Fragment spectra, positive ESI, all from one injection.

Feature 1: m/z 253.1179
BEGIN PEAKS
84.0443 = 11 "C4H6NO+ (loss of C8H11NO3)"
107.0489 = 100 "C7H7O+ (loss of C5H10N2O3)"
130.0496 = 47 "C5H8NO3+ (loss of C7H9NO)"
147.0761 = 22 "C5H11N2O3+ (loss of C7H6O)"
253.1178 = 7 "C12H17N2O4+ (precursor)"
END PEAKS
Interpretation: Ion C12H17N2O4+, likely [M+H]+ of C12H16N2O4; structure open. Likely class: Carboxylic acids and derivatives. Observed at 0.5 min.
Possible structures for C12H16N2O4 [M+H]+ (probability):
  NC(CCC(=O)NCc1ccc(O)cc1)C(=O)O (42%)
  NC(CCC(=O)NCc1ccccc1O)C(=O)O (7%)
  something else (51%)

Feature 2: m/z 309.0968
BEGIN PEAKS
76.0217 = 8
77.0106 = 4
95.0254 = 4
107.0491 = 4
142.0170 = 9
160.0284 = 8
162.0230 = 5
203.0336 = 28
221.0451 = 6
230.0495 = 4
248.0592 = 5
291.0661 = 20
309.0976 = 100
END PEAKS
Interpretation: No confident match or formula. Observed at 0.6 min.

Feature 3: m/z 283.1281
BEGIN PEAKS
84.0443 = 5 "C4H6NO+ (loss of C9H13NO4)"
130.0497 = 27 "C5H8NO3+ (loss of C8H11NO2)"
137.0595 = 100 "C8H9O2+ (loss of C5H10N2O3)"
147.0761 = 23 "C5H11N2O3+ (loss of C8H8O2)"
END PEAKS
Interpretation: Ion C13H19N2O5+, likely [M+H]+ of C13H18N2O5; structure open. Likely class: Carboxylic acids and derivatives. Observed at 0.6 min.
Possible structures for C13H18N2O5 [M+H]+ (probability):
  COc1cc(CNC(CCC(N)=O)C(=O)O)ccc1O (13%)
  COc1cc(CNC(=O)CCC(N)C(=O)O)ccc1O (in silico) (6%)
  something else (81%)

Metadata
Organism or sample type: Cucumis melo
MS platform: Q Exactive
Study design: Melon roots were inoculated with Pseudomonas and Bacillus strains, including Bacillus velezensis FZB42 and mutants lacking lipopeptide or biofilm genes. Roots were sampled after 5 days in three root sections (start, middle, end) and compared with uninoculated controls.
Treatment: Bacillus velezensis FZB42
Material: root, middle section
Time: 5 days
Genotype: FZB42 bmyA fen double mutant
Data set: bacterized roots
